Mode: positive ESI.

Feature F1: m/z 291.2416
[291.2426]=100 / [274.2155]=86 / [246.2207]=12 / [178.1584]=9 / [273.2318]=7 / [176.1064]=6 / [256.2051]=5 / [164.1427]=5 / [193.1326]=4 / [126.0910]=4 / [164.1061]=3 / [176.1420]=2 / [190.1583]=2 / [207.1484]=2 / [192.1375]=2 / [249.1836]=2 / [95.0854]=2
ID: Composition C18H31N2O+; not identified further. tR 13.0 min.
Peaks: 291.2426 C18H31N2O+ precursor | 274.2155 C18H28NO+ | 273.2318 C18H29N2+ | 256.2051 C18H26N+ | 246.2207 C17H28N+ | 193.1326 C11H17N2O+ | 178.1584 C12H20N+ | 176.1064 C11H14NO+ | 164.1427 C11H18N+ | 126.0910 C7H12NO+

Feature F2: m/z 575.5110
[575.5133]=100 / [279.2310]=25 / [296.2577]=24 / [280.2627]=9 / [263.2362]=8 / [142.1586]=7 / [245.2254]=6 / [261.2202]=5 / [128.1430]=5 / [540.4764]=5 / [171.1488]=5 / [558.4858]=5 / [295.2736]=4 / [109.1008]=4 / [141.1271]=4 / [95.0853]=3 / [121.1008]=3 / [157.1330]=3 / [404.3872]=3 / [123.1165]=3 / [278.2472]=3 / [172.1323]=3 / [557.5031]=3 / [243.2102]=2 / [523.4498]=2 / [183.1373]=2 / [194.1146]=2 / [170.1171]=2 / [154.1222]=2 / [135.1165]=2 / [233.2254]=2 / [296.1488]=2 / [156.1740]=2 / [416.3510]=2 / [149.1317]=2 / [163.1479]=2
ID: Best ion formula, uncertain: C36H67N2O3+. tR 13.2 min.
Peaks: 575.5133 C36H67N2O3+ precursor | 558.4858 C36H64NO3+ | 557.5031 C36H65N2O2+ | 540.4764 C36H62NO2+ | 416.3510 C27H46NO2+ | 404.3872 C27H50NO+ | 296.2577 C18H34NO2+ | 295.2736 C18H35N2O+ | 280.2627 C18H34NO+ | 279.2310 C18H31O2+ | 278.2472 C18H32NO+ | 263.2362 C18H31O+ | 261.2202 C18H29O+ | 245.2254 C18H29+ | 243.2102 C18H27+ | 233.2254 C17H29+ | 183.1373 C11H19O2+ | 172.1323 C9H18NO2+ | 171.1488 C9H19N2O+ | 170.1171 C9H16NO2+ | 163.1479 C12H19+ | 157.1330 C8H17N2O+ | 156.1740 C10H22N+ | 154.1222 C9H16NO+ | 149.1317 C11H17+ | 142.1586 C9H20N+ | 141.1271 C9H17O+ | 135.1165 C10H15+ | 128.1430 C8H18N+ | 123.1165 C9H15+ | 121.1008 C9H13+ | 109.1008 C8H13+ | 95.0853 C7H11+

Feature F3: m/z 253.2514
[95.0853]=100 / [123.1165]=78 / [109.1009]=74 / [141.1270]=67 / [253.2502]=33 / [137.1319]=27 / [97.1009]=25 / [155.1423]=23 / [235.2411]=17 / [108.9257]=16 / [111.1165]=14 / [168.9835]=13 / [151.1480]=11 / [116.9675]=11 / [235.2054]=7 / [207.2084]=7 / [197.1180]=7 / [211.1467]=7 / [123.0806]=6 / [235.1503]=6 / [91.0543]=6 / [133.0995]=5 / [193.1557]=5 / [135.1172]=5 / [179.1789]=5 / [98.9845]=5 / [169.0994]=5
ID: Composition C17H33O+; not identified further. tR 15.1 min.
Peaks: 253.2502 C17H33O+ precursor | 235.2411 C17H31+ | 179.1789 C13H23+ | 155.1423 C10H19O+ | 151.1480 C11H19+ | 141.1270 C9H17O+ | 137.1319 C10H17+ | 135.1172 C10H15+ | 123.1165 C9H15+ | 111.1165 C8H15+ | 109.1009 C8H13+ | 97.1009 C7H13+ | 95.0853 C7H11+

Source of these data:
Organism: Mus musculus
MS platform: LTQ Orbitrap Velos
This injection: extract: MPLEx chloroform/methanol, lipid phase; method: LC-MS/MS lipidomics, positive mode, C18 150 mm; treatment: mock (PBS); material: brain cortex; time: 6 days; strain: C57BL/6J
Study: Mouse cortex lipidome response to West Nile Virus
